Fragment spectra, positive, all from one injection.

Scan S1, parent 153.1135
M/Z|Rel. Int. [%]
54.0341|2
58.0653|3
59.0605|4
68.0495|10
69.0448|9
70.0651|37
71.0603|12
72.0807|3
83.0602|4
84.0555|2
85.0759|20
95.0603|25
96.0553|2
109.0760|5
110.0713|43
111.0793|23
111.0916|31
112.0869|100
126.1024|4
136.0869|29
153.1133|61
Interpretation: Ion formula C7H13N4+; adduct and structure open. It comes off at 9.3 min.
Annotated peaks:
59.0605 C2H7N2+ (C5H6N2 lost)
68.0495 C4H6N+ (C3H7N3 lost)
69.0448 C3H5N2+ (C4H8N2 lost)
70.0651 C4H8N+ (C3H5N3 lost)
71.0603 C3H7N2+ (C4H6N2 lost)
85.0759 C4H9N2+ (C3H4N2 lost)
95.0603 C5H7N2+ (C2H6N2 lost)
109.0760 C6H9N2+ (CH4N2 lost)
110.0713 C5H8N3+ (C2H5N lost)
111.0916 C6H11N2+ (CH2N2 lost)
112.0869 C5H10N3+ (C2H3N lost)
126.1024 C6H12N3+ (HCN lost)
136.0869 C7H10N3+ (NH3 lost)
153.1133 precursor

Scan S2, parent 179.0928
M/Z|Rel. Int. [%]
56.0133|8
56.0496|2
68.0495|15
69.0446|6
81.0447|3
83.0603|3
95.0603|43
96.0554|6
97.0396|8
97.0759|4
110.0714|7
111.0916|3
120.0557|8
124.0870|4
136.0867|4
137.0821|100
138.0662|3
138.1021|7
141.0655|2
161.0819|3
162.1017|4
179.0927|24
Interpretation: Ion formula C8H11N4O+; adduct and structure open. Likely class: Azoles. It comes off at 9.3 min.
Annotated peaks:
56.0133 C2H2NO+ (C6H9N3 lost)
68.0495 C4H6N+ (C4H5N3O lost)
69.0446 C3H5N2+ (C5H6N2O lost)
95.0603 C5H7N2+ (C3H4N2O lost)
96.0554 C4H6N3+ (C4H5NO lost)
97.0396 C4H5N2O+ (C4H6N2 lost)
110.0714 C5H8N3+ (C3H3NO lost)
120.0557 C6H6N3+ (C2H5NO lost)
136.0867 C7H10N3+ (HNCO lost)
137.0821 C6H9N4+ (C2H2O lost)
179.0927 precursor

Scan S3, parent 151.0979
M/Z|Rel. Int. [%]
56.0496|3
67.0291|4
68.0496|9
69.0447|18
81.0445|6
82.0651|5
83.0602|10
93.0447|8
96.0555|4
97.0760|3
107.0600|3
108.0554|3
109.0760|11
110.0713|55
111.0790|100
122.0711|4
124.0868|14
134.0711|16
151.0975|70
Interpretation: Ion formula C7H11N4+; adduct and structure open. It comes off at 9.4 min.
Annotated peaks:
68.0496 C4H6N+ (C3H5N3 lost)
69.0447 C3H5N2+ (C4H6N2 lost)
81.0445 C4H5N2+ (C3H6N2 lost)
82.0651 C5H8N+ (C2H3N3 lost)
83.0602 C4H7N2+ (C3H4N2 lost)
93.0447 C5H5N2+ (C2H6N2 lost)
109.0760 C6H9N2+ (CH2N2 lost)
110.0713 C5H8N3+ (C2H3N lost)
122.0711 C6H8N3+ (CH3N lost)
124.0868 C6H10N3+ (HCN lost)
134.0711 C7H8N3+ (NH3 lost)
151.0975 precursor

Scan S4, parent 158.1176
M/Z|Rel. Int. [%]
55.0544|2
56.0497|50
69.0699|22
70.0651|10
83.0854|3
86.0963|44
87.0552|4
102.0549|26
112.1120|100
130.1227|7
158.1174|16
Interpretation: Ion C8H16NO2+, likely [M+H]+ of C8H15NO2; structure open. Likely class: Carboxylic acids and derivatives. It comes off at 9.3 min.
Annotated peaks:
56.0497 C3H6N+ (C5H10O2 lost)
69.0699 C5H9+ (C3H7NO2 lost)
70.0651 C4H8N+ (C4H8O2 lost)
86.0963 C5H12N+ (C3H4O2 lost)
102.0549 C4H8NO2+ (C4H8 lost)
112.1120 C7H14N+ (CH2O2 lost)
130.1227 C7H16NO+ (CO lost)
158.1174 precursor
Candidates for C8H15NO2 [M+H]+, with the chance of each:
2-(ethenylamino)-4-methylpentanoic acid, C=CNC(CC(C)C)C(=O)O 0.13
2-methyl-4-(2-methylpropyl)-1,3-oxazolidin-5-one, CC(C)CC1NC(C)OC1=O 0.04
not listed 0.83

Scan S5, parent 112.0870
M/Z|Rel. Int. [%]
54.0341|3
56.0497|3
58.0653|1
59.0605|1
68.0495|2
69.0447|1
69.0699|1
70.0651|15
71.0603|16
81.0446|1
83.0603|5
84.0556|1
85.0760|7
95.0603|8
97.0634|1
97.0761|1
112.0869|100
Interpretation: Ion formula C5H10N3+; adduct and structure open. It comes off at 9.3 min.
Annotated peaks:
54.0341 C3H4N+ (C2H6N2 lost)
56.0497 C3H6N+ (C2H4N2 lost)
58.0653 C3H8N+ (C2H2N2 lost)
59.0605 C2H7N2+ (C3H3N lost)
68.0495 C4H6N+ (CH4N2 lost)
69.0447 C3H5N2+ (C2H5N lost)
70.0651 C4H8N+ (CH2N2 lost)
71.0603 C3H7N2+ (C2H3N lost)
81.0446 C4H5N2+ (CH5N lost)
83.0603 C4H7N2+ (CH3N lost)
84.0556 C3H6N3+ (C2H4 lost)
85.0760 C4H9N2+ (HCN lost)
95.0603 C5H7N2+ (NH3 lost)
112.0869 precursor

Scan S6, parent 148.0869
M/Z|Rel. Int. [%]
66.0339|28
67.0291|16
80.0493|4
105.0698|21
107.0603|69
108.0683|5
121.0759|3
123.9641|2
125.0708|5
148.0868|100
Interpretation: Ion formula C8H10N3+; adduct and structure open. It comes off at 9.3 min.
Annotated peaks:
66.0339 C4H4N+ (C4H6N2 lost)
67.0291 C3H3N2+ (C5H7N lost)
80.0493 C5H6N+ (C3H4N2 lost)
107.0603 C6H7N2+ (C2H3N lost)
148.0868 precursor

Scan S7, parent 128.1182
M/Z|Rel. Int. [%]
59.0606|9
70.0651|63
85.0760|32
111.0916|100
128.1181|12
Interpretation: Ion formula C6H14N3+; adduct and structure open. It comes off at 9.3 min.
Annotated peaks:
59.0606 C2H7N2+ (C4H7N lost)
70.0651 C4H8N+ (C2H6N2 lost)
85.0760 C4H9N2+ (C2H5N lost)
111.0916 C6H11N2+ (NH3 lost)
128.1181 precursor
Candidates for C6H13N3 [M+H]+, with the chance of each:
2-(2-methyl-4,5-dihydroimidazol-1-yl)ethanamine, CC1=NCCN1CCN 0.10
not listed 0.90

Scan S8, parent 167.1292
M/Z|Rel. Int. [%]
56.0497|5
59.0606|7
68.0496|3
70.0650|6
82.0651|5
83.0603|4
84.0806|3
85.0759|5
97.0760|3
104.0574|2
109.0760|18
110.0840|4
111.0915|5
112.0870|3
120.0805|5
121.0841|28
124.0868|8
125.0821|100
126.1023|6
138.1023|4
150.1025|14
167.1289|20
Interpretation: Ion formula C8H15N4+; adduct and structure open. It comes off at 9.3 min.
Annotated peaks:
56.0497 C3H6N+ (C5H9N3 lost)
59.0606 C2H7N2+ (C6H8N2 lost)
70.0650 C4H8N+ (C4H7N3 lost)
82.0651 C5H8N+ (C3H7N3 lost)
83.0603 C4H7N2+ (C4H8N2 lost)
85.0759 C4H9N2+ (C4H6N2 lost)
109.0760 C6H9N2+ (C2H6N2 lost)
111.0915 C6H11N2+ (C2H4N2 lost)
124.0868 C6H10N3+ (C2H5N lost)
125.0821 C5H9N4+ (C3H6 lost)
126.1023 C6H12N3+ (C2H3N lost)
150.1025 C8H12N3+ (NH3 lost)
167.1289 precursor

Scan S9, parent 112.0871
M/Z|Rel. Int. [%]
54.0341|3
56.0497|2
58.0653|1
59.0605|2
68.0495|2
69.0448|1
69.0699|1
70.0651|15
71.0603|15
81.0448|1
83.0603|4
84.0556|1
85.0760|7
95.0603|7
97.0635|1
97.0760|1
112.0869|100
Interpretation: Ion formula C5H10N3+; adduct and structure open. It comes off at 9.3 min.
Annotated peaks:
54.0341 C3H4N+ (C2H6N2 lost)
56.0497 C3H6N+ (C2H4N2 lost)
58.0653 C3H8N+ (C2H2N2 lost)
59.0605 C2H7N2+ (C3H3N lost)
68.0495 C4H6N+ (CH4N2 lost)
69.0448 C3H5N2+ (C2H5N lost)
70.0651 C4H8N+ (CH2N2 lost)
71.0603 C3H7N2+ (C2H3N lost)
81.0448 C4H5N2+ (CH5N lost)
83.0603 C4H7N2+ (CH3N lost)
85.0760 C4H9N2+ (HCN lost)
95.0603 C5H7N2+ (NH3 lost)
112.0869 precursor

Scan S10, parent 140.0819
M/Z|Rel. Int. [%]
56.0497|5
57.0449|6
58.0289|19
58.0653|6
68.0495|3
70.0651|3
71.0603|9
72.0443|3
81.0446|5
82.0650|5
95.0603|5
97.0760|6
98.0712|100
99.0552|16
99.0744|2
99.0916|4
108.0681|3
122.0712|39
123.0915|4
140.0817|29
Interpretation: Ion C6H10N3O+, likely [M+H]+ of C6H9N3O; structure open. It comes off at 9.3 min.
Annotated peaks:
56.0497 C3H6N+ (C3H4N2O lost)
57.0449 C2H5N2+ (C4H5NO lost)
58.0289 C2H4NO+ (C4H6N2 lost)
58.0653 C3H8N+ (C3H2N2O lost)
71.0603 C3H7N2+ (C3H3NO lost)
81.0446 C4H5N2+ (C2H5NO lost)
82.0650 C5H8N+ (CH2N2O lost)
95.0603 C5H7N2+ (CH3NO lost)
97.0760 C5H9N2+ (HNCO lost)
98.0712 C4H8N3+ (C2H2O lost)
99.0552 C4H7N2O+ (C2H3N lost)
122.0712 C6H8N3+ (H2O lost)
140.0817 precursor

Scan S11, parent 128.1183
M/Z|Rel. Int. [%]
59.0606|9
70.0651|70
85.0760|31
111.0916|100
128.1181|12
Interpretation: Ion formula C6H14N3+; adduct and structure open. It comes off at 9.3 min.
Annotated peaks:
59.0606 C2H7N2+ (C4H7N lost)
70.0651 C4H8N+ (C2H6N2 lost)
85.0760 C4H9N2+ (C2H5N lost)
111.0916 C6H11N2+ (NH3 lost)
128.1181 precursor
Candidates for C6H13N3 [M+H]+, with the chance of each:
2-(2-methyl-4,5-dihydroimidazol-1-yl)ethanamine, CC1=NCCN1CCN 0.10
not listed 0.90

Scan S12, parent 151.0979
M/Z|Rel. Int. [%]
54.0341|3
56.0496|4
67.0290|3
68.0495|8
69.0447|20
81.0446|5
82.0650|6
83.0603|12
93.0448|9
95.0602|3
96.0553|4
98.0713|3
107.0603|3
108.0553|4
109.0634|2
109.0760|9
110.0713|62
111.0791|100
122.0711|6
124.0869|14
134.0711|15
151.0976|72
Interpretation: Ion formula C7H11N4+; adduct and structure open. It comes off at 9.3 min.
Annotated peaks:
68.0495 C4H6N+ (C3H5N3 lost)
69.0447 C3H5N2+ (C4H6N2 lost)
81.0446 C4H5N2+ (C3H6N2 lost)
82.0650 C5H8N+ (C2H3N3 lost)
83.0603 C4H7N2+ (C3H4N2 lost)
93.0448 C5H5N2+ (C2H6N2 lost)
96.0553 C4H6N3+ (C3H5N lost)
109.0760 C6H9N2+ (CH2N2 lost)
110.0713 C5H8N3+ (C2H3N lost)
122.0711 C6H8N3+ (CH3N lost)
124.0869 C6H10N3+ (HCN lost)
134.0711 C7H8N3+ (NH3 lost)
151.0976 precursor

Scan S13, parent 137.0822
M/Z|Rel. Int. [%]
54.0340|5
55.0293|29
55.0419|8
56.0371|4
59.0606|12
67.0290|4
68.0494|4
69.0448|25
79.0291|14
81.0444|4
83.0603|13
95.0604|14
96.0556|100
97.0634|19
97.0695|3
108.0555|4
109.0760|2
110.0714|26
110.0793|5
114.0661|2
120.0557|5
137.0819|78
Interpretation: Ion formula C6H9N4+; adduct and structure open. It comes off at 9.3 min.
Annotated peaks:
54.0340 C3H4N+ (C3H5N3 lost)
55.0293 C2H3N2+ (C4H6N2 lost)
59.0606 C2H7N2+ (C4H2N2 lost)
67.0290 C3H3N2+ (C3H6N2 lost)
68.0494 C4H6N+ (C2H3N3 lost)
69.0448 C3H5N2+ (C3H4N2 lost)
79.0291 C4H3N2+ (C2H6N2 lost)
81.0444 C4H5N2+ (C2H4N2 lost)
83.0603 C4H7N2+ (C2H2N2 lost)
95.0604 C5H7N2+ (CH2N2 lost)
96.0556 C4H6N3+ (C2H3N lost)
108.0555 C5H6N3+ (CH3N lost)
110.0714 C5H8N3+ (HCN lost)
120.0557 C6H6N3+ (NH3 lost)
137.0819 precursor

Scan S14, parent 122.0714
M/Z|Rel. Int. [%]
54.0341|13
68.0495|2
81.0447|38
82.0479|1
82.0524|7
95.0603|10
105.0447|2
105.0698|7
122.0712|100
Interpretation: Ion formula C6H8N3+; adduct and structure open. It comes off at 9.3 min.
Annotated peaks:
54.0341 C3H4N+ (C3H4N2 lost)
68.0495 C4H6N+ (C2H2N2 lost)
81.0447 C4H5N2+ (C2H3N lost)
95.0603 C5H7N2+ (HCN lost)
105.0447 C6H5N2+ (NH3 lost)
122.0712 precursor

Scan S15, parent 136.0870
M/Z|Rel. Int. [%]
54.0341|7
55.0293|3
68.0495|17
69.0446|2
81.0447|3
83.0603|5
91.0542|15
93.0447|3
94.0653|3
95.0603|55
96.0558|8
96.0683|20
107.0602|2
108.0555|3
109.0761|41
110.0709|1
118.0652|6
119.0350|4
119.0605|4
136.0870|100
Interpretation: Ion formula C7H10N3+; adduct and structure open. It comes off at 9.3 min.
Annotated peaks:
54.0341 C3H4N+ (C4H6N2 lost)
55.0293 C2H3N2+ (C5H7N lost)
68.0495 C4H6N+ (C3H4N2 lost)
69.0446 C3H5N2+ (C4H5N lost)
81.0447 C4H5N2+ (C3H5N lost)
83.0603 C4H7N2+ (C3H3N lost)
93.0447 C5H5N2+ (C2H5N lost)
94.0653 C6H8N+ (CH2N2 lost)
95.0603 C5H7N2+ (C2H3N lost)
96.0558 C4H6N3+ (C3H4 lost)
107.0602 C6H7N2+ (CH3N lost)
108.0555 C5H6N3+ (C2H4 lost)
109.0761 C6H9N2+ (HCN lost)
119.0605 C7H7N2+ (NH3 lost)
136.0870 precursor

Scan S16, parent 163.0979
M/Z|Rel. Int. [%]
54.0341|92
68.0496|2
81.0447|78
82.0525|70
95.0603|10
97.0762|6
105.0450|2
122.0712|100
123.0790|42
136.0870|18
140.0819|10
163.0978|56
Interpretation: Ion formula C8H11N4+; adduct and structure open. It comes off at 9.3 min.
Annotated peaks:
54.0341 C3H4N+ (C5H7N3 lost)
81.0447 C4H5N2+ (C4H6N2 lost)
95.0603 C5H7N2+ (C3H4N2 lost)
97.0762 C5H9N2+ (C3H2N2 lost)
122.0712 C6H8N3+ (C2H3N lost)
123.0790 C6H9N3+•
136.0870 C7H10N3+ (HCN lost)
163.0978 precursor

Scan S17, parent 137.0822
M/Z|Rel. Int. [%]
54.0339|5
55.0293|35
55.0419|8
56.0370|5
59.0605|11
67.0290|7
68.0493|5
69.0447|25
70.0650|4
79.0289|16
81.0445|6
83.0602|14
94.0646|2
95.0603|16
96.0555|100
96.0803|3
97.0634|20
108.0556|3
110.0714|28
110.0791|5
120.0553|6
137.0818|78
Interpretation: Ion formula C6H9N4+; adduct and structure open. It comes off at 9.4 min.
Annotated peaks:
54.0339 C3H4N+ (C3H5N3 lost)
55.0293 C2H3N2+ (C4H6N2 lost)
59.0605 C2H7N2+ (C4H2N2 lost)
67.0290 C3H3N2+ (C3H6N2 lost)
68.0493 C4H6N+ (C2H3N3 lost)
69.0447 C3H5N2+ (C3H4N2 lost)
79.0289 C4H3N2+ (C2H6N2 lost)
81.0445 C4H5N2+ (C2H4N2 lost)
83.0602 C4H7N2+ (C2H2N2 lost)
95.0603 C5H7N2+ (CH2N2 lost)
96.0555 C4H6N3+ (C2H3N lost)
110.0714 C5H8N3+ (HCN lost)
120.0553 C6H6N3+ (NH3 lost)
137.0818 precursor

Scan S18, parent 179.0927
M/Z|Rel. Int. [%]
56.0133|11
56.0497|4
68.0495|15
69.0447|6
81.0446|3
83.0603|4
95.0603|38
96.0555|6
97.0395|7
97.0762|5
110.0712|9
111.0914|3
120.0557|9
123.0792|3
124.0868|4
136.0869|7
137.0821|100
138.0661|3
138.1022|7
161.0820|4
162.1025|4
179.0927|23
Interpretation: Ion formula C8H11N4O+; adduct and structure open. Likely class: Azoles. It comes off at 9.4 min.
Annotated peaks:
56.0133 C2H2NO+ (C6H9N3 lost)
56.0497 C3H6N+ (C5H5N3O lost)
68.0495 C4H6N+ (C4H5N3O lost)
69.0447 C3H5N2+ (C5H6N2O lost)
83.0603 C4H7N2+ (C4H4N2O lost)
95.0603 C5H7N2+ (C3H4N2O lost)
96.0555 C4H6N3+ (C4H5NO lost)
97.0395 C4H5N2O+ (C4H6N2 lost)
97.0762 C5H9N2+ (C3H2N2O lost)
110.0712 C5H8N3+ (C3H3NO lost)
120.0557 C6H6N3+ (C2H5NO lost)
136.0869 C7H10N3+ (HNCO lost)
137.0821 C6H9N4+ (C2H2O lost)
179.0927 precursor

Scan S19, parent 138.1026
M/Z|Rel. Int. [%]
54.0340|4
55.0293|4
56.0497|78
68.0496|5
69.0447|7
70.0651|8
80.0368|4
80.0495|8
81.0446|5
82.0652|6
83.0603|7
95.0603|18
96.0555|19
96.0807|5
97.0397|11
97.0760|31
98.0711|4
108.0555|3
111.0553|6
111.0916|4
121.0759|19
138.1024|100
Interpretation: Ion formula C7H12N3+; adduct and structure open. It comes off at 9.3 min.
Annotated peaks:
54.0340 C3H4N+ (C4H8N2 lost)
55.0293 C2H3N2+ (C5H9N lost)
56.0497 C3H6N+ (C4H6N2 lost)
68.0496 C4H6N+ (C3H6N2 lost)
69.0447 C3H5N2+ (C4H7N lost)
70.0651 C4H8N+ (C3H4N2 lost)
80.0495 C5H6N+ (C2H6N2 lost)
81.0446 C4H5N2+ (C3H7N lost)
82.0652 C5H8N+ (C2H4N2 lost)
83.0603 C4H7N2+ (C3H5N lost)
95.0603 C5H7N2+ (C2H5N lost)
96.0555 C4H6N3+ (C3H6 lost)
96.0807 C6H10N+ (CH2N2 lost)
97.0760 C5H9N2+ (C2H3N lost)
98.0711 C4H8N3+ (C3H4 lost)
108.0555 C5H6N3+ (C2H6 lost)
111.0916 C6H11N2+ (HCN lost)
121.0759 C7H9N2+ (NH3 lost)
138.1024 precursor

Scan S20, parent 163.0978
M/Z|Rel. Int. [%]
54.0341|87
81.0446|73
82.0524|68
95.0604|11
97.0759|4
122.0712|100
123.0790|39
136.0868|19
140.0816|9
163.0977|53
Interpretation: Ion formula C8H11N4+; adduct and structure open. It comes off at 9.3 min.
Annotated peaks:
54.0341 C3H4N+ (C5H7N3 lost)
81.0446 C4H5N2+ (C4H6N2 lost)
95.0604 C5H7N2+ (C3H4N2 lost)
97.0759 C5H9N2+ (C3H2N2 lost)
122.0712 C6H8N3+ (C2H3N lost)
123.0790 C6H9N3+•
136.0868 C7H10N3+ (HCN lost)
163.0977 precursor

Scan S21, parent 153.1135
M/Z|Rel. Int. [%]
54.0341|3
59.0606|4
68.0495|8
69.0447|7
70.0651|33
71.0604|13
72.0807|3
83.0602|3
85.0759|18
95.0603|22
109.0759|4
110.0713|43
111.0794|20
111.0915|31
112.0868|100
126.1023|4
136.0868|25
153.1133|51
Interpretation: Ion formula C7H13N4+; adduct and structure open. It comes off at 9.3 min.
Annotated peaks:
68.0495 C4H6N+ (C3H7N3 lost)
69.0447 C3H5N2+ (C4H8N2 lost)
70.0651 C4H8N+ (C3H5N3 lost)
71.0604 C3H7N2+ (C4H6N2 lost)
85.0759 C4H9N2+ (C3H4N2 lost)
95.0603 C5H7N2+ (C2H6N2 lost)
109.0759 C6H9N2+ (CH4N2 lost)
110.0713 C5H8N3+ (C2H5N lost)
111.0915 C6H11N2+ (CH2N2 lost)
112.0868 C5H10N3+ (C2H3N lost)
126.1023 C6H12N3+ (HCN lost)
136.0868 C7H10N3+ (NH3 lost)
153.1133 precursor

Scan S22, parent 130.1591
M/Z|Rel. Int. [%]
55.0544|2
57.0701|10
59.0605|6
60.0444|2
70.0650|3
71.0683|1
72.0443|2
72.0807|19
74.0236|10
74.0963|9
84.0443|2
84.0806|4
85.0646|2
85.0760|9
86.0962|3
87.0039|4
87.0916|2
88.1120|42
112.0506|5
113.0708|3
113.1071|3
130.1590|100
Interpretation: Ion formula C8H20N+; adduct and structure open. Likely class: Organonitrogen compounds. It comes off at 9.4 min.
Annotated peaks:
55.0544 C4H7+ (C4H13N lost)
57.0701 C4H9+ (C4H11N lost)
72.0807 C4H10N+ (C4H10 lost)
74.0963 C4H12N+ (C4H8 lost)
86.0962 C5H12N+ (C3H8 lost)
88.1120 C5H14N+ (C3H6 lost)
130.1590 precursor

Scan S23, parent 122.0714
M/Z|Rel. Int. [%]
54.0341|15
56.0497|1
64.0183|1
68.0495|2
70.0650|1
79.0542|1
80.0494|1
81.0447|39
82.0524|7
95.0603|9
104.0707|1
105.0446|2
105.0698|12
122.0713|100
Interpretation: Ion formula C6H8N3+; adduct and structure open. It comes off at 9.3 min.
Annotated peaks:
54.0341 C3H4N+ (C3H4N2 lost)
68.0495 C4H6N+ (C2H2N2 lost)
81.0447 C4H5N2+ (C2H3N lost)
95.0603 C5H7N2+ (HCN lost)
105.0446 C6H5N2+ (NH3 lost)
122.0713 precursor

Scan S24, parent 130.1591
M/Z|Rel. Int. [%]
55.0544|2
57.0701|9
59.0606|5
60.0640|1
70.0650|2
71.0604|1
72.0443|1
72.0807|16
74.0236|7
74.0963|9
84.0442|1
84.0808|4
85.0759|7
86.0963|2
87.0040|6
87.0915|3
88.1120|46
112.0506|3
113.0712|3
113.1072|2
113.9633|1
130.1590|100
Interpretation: Ion formula C8H20N+; adduct and structure open. Likely class: Organonitrogen compounds. It comes off at 9.3 min.
Annotated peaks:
57.0701 C4H9+ (C4H11N lost)
72.0807 C4H10N+ (C4H10 lost)
74.0963 C4H12N+ (C4H8 lost)
86.0963 C5H12N+ (C3H8 lost)
88.1120 C5H14N+ (C3H6 lost)
130.1590 precursor

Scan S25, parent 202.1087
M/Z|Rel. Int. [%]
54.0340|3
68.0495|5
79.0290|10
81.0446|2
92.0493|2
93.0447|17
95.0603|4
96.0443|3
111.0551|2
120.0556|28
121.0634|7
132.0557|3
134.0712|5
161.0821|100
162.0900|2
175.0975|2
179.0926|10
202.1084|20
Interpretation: Ion formula C10H12N5+; adduct and structure open. It comes off at 9.3 min.
Annotated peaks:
68.0495 C4H6N+ (C6H6N4 lost)
79.0290 C4H3N2+ (C6H9N3 lost)
93.0447 C5H5N2+ (C5H7N3 lost)
120.0556 C6H6N3+ (C4H6N2 lost)
134.0712 C7H8N3+ (C3H4N2 lost)
161.0821 C8H9N4+ (C2H3N lost)
202.1084 precursor

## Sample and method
Source: Mus musculus
Instrument: Q Exactive
Study: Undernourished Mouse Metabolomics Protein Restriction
